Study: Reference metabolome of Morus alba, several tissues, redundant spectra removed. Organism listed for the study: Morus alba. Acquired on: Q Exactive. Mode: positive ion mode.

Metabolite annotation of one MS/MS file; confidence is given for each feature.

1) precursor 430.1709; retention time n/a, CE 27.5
85.029 [999][C4H5O2+] 127.039 [779][C6H7O3+] 97.029 [395][C5H5O2+] 145.050 [395][C6H9O4+]
87.008 [362][C3H3O3+] 105.019 [344][C3H5O4+] 81.034 [336][C5H5O+] 109.029 [336][C6H5O2+]
69.034 [305][C4H5O+] 159.029 [303][C6H7O5+]
Call: C19H28NO10+; most likely C19H24O10 as [M+NH4]+. No structure assigned.
Candidates for C19H24O10 [M+NH4]+, with the chance of each: C=CCc1ccc(OC2OC(COC(=O)CC(=O)O)C(O)C(O)C2O)c(OC)c1: 0.26; none of these: 0.74

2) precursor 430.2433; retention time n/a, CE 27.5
86.097 [999][C5H12N+] 250.180 [441][C15H24NO2+] 85.029 [424][C4H5O2+] 232.170 [238][C15H22NO+]
69.034 [237][C4H5O+] 412.232 [211] 70.066 [198][C4H8N+] 72.081 [192][C4H10N+]
121.101 [184][C9H13+] 105.070 [172][C8H9+]
Call: The ion is C21H36NO8+.

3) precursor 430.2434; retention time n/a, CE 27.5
95.050 [999][C6H7O+] 250.180 [975][C15H24NO2+] 430.246 [954][C21H36NO8+ precursor] 268.191 [727][C15H26NO3+]
85.029 [549][C4H5O2+] 69.034 [428][C4H5O+] 149.096 [422][C10H13O+] 232.170 [370][C15H22NO+]
412.232 [322] 107.086 [274][C8H11+]
Call: The ion is C21H36NO8+.

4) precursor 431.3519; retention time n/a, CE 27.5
151.075 [999][C9H11O2+] 95.086 [138][C7H11+] 81.071 [95][C6H9+] 123.081 [94][C8H11O+]
167.070 [83][C9H11O3+] 67.055 [61][C5H7+] 69.071 [48][C5H9+] 109.101 [43][C8H13+]
123.117 [43][C9H15+] 83.086 [36]
Call: The ion is C28H47O3+. Class: Prenol lipids.

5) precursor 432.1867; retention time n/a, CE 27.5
107.050 [999][C7H7O+] 164.092 [746][C6H14NO4+] 326.144 [518][C12H24NO9+] 146.081 [176][C6H12NO3+]
69.034 [125][C4H5O+] 85.029 [125][C4H5O2+] 110.060 [83][C6H8NO+] 432.188 [69][C19H30NO10+ precursor]
128.071 [63][C6H10NO2+] 121.065 [61][C8H9O+]
Call: Tentative composition C19H30NO10+.

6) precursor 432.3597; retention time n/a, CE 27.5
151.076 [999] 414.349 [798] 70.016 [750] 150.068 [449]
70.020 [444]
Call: Unknown.

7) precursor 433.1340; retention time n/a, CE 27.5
271.060 [999][C15H11O5+] 185.081 [588][C9H13O4+] 153.055 [298][C8H9O3+] 137.023 [257][C7H5O3+]
85.029 [206][C4H5O2+] 125.060 [170][C7H9O2+] 97.029 [138][C5H5O2+] 69.034 [133][C4H5O+]
127.039 [130][C6H7O3+] 154.062 [122][C8H10O3+•]
Call: C18H25O12+; most likely C18H24O12 as [M+H]+. No structure assigned.
Candidates for C18H24O12 [M+H]+, with the chance of each: COc1cc(OC2OC(COC(=O)CC(=O)O)C(O)C(O)C2O)cc(OC)c1OC (in silico): 0.19; COc1cc(OC)c(OC2OC(COC(=O)CC(=O)O)C(O)C(O)C2O)c(OC)c1 (in silico): 0.03; none of these: 0.78

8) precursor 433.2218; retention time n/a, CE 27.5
433.222 [999][C24H33O7+ precursor] 105.070 [787][C8H9+] 91.055 [784][C7H7+] 145.101 [633][C11H13+]
131.086 [595][C10H11+] 119.086 [533][C9H11+] 159.117 [409][C12H15+] 133.101 [386][C10H13+]
67.055 [385][C5H7+] 117.070 [381][C9H9+]
Call: The ion is C24H33O7+.

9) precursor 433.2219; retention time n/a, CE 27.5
91.055 [999][C7H7+] 131.086 [992][C10H11+] 105.070 [921][C8H9+] 433.222 [880][C24H33O7+ precursor]
145.101 [813][C11H13+] 415.211 [726] 117.070 [689][C9H9+] 119.086 [622][C9H11+]
79.055 [595][C6H7+] 67.055 [594][C5H7+]
Call: The ion is C24H33O7+.

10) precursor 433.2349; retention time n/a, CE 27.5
98.985 [999][H4O4P+] 261.221 [629][C18H29O+] 81.071 [556][C6H9+] 67.055 [454][C5H7+]
95.086 [397][C7H11+] 93.070 [385][C7H9+] 335.259 [376][C21H35O3+ loss of H3PO4] 79.055 [338][C6H7+]
107.086 [239][C8H11+] 105.070 [207][C8H9+]
Call: C21H38O7P+; most likely C21H37O7P as [M+H]+. No structure assigned. Class: Glycerophospholipids.

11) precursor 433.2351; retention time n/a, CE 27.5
98.985 [999][H4O4P+] 335.258 [742][C21H35O3+ loss of H3PO4] 81.071 [665][C6H9+] 67.055 [584][C5H7+]
261.222 [503][C18H29O+] 95.086 [472][C7H11+] 93.070 [416][C7H9+] 79.055 [352][C6H7+]
107.086 [317][C8H11+] 109.102 [262][C8H13+]
Call: C21H38O7P+; most likely C21H37O7P as [M+H]+. No structure assigned. Class: Glycerophospholipids.

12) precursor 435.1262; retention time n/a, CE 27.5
435.126 [999][C19H24NaO10+ precursor] 391.136 [553][C18H24NaO8+ loss of CO2] 181.050 [175][C9H9O4+] 233.081 [131][C13H13O4+]
93.070 [130][C7H9+] 167.070 [129][C9H11O3+] 81.071 [114][C6H9+] 127.039 [99][C6H7O3+]
105.070 [96][C8H9+] 91.055 [89][C7H7+]
Call: C19H24NaO10+; most likely C19H24O10 as [M+Na]+. No structure assigned.
Candidates for C19H24O10 [M+Na]+, with the chance of each: C=CCc1ccc(OC2OC(COC(=O)CC(=O)O)C(O)C(O)C2O)c(OC)c1: 0.22; none of these: 0.78

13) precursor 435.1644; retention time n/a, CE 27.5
233.081 [999][C13H13O4+] 417.154 [883][C22H25O8+ loss of H2O] 167.070 [821][C9H11O3+] 181.049 [736][C9H9O4+]
244.095 [524][C11H16O6+•] 145.065 [251][C10H9O+] 243.088 [245] 107.049 [243][C7H7O+]
79.055 [201][C6H7+] 379.160 [193]
Call: C22H27O9+; most likely C22H26O9 as [M+H]+. No structure assigned. Class: Furanoid lignans.
Candidates for C22H26O9 [M+H]+, with the chance of each: Ciwujiatone, COc1cc(C(=O)C2COC(c3cc(OC)c(O)c(OC)c3)C2CO)cc(OC)c1O: 0.45; none of these: 0.55

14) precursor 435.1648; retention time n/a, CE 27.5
181.049 [999][C9H9O4+] 233.081 [711][C13H13O4+] 167.070 [542][C9H11O3+] 417.155 [372][C22H25O8+ loss of H2O]
107.050 [204][C7H7O+] 273.077 [151][C15H13O5+] 85.029 [129][C4H5O2+] 263.092 [128][C14H15O5+]
172.052 [123][C11H8O2+•] 153.018 [116][C7H5O4+]
Call: C22H27O9+; most likely C22H26O9 as [M+H]+. No structure assigned. Class: Furanoid lignans.
Candidates for C22H26O9 [M+H]+, with the chance of each: Ciwujiatone, COc1cc(C(=O)C2COC(c3cc(OC)c(O)c(OC)c3)C2CO)cc(OC)c1O: 0.45; none of these: 0.55

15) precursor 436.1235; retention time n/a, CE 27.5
124.039 [999][C6H6NO2+] 106.029 [639][C6H4NO+] 268.081 [312][C12H14NO6+] 250.071 [248][C12H12NO5+]
81.034 [146][C5H5O+] 436.124 [142][C20H22NO10+ precursor] 78.034 [141][C5H4N+] 109.029 [120][C6H5O2+]
69.034 [95][C4H5O+] 85.029 [86][C4H5O2+]
Call: The ion is C20H22NO10+.

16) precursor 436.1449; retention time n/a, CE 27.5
85.029 [999][C4H5O2+] 171.065 [730][C8H11O4+] 127.039 [617][C6H7O3+] 139.039 [454][C7H7O3+]
69.034 [400][C4H5O+] 87.008 [395][C3H3O3+] 97.029 [373][C5H5O2+] 109.029 [357][C6H5O2+]
81.034 [343][C5H5O+] 105.019 [332][C3H5O4+]
Call: The ion is C17H26NO12+. Class: Organooxygen compounds.

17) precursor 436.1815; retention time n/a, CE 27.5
107.049 [999][C7H7O+] 138.055 [184] 163.039 [103][C9H7O3+] 85.029 [78][C4H5O2+]
69.034 [77][C4H5O+] 97.029 [76][C5H5O2+] 133.050 [56][C5H9O4+] 115.039 [53][C5H7O3+]
87.045 [51][C4H7O2+] 81.034 [47][C5H5O+]
Call: C18H30NO11+; most likely C18H26O11 as [M+NH4]+. No structure assigned.
Candidates for C18H26O11 [M+NH4]+, with the chance of each: OCc1ccccc1OC1OC(COC2OCC(O)(CO)C2O)C(O)C(O)C1O: 0.07; OCc1ccc(OC2OC(COC3OCC(O)(CO)C3O)C(O)C(O)C2O)cc1: 0.07; OCC1(O)COC(OCC2OC(OCc3ccc(O)cc3)C(O)C(O)C2O)C1O: 0.06; OCC1OC(OCc2ccc(O)cc2)C(O)C(O)C1(O)C1OCC(O)(CO)C1O: 0.04; none of these: 0.76

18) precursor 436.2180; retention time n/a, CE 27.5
135.117 [999][C10H15+] 85.029 [500][C4H5O2+] 93.070 [493][C7H9+] 107.086 [434][C8H11+]
127.039 [387][C6H7O3+] 97.029 [297][C5H5O2+] 105.019 [274][C3H5O4+] 95.086 [255][C7H11+]
87.008 [221][C3H3O3+] 79.055 [216][C6H7+]
Call: C19H34NO10+; most likely C19H30O10 as [M+NH4]+. No structure assigned.
Candidates for C19H30O10 [M+NH4]+, with the chance of each: CC(C)C1=CC(OC2OC(COC(=O)CC(=O)O)C(O)C(O)C2O)C(C)(O)CC1: 0.11; CC(C)C1=C(OC2OC(COC(=O)CC(=O)O)C(O)C(O)C2O)CC(C)(O)CC1: 0.04; none of these: 0.85

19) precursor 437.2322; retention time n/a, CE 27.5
147.044 [999][C9H7O2+] 189.091 [957][C12H13O2+] 215.070 [700][C13H11O3+] 91.055 [631][C7H7+]
173.060 [621][C11H9O2+] 161.060 [585][C10H9O2+] 419.221 [557][C27H31O4+ loss of H2O] 81.071 [539][C6H9+]
67.055 [534][C5H7+] 79.055 [495][C6H7+]
Call: The ion is C27H33O5+.

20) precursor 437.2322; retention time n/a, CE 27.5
189.091 [999][C12H13O2+] 147.044 [928][C9H7O2+] 161.060 [828][C10H9O2+] 173.060 [775][C11H9O2+]
215.070 [713][C13H11O3+] 91.055 [669][C7H7+] 67.055 [577][C5H7+] 93.070 [483][C7H9+]
81.071 [482][C6H9+] 79.055 [475][C6H7+]
Call: The ion is C27H33O5+.
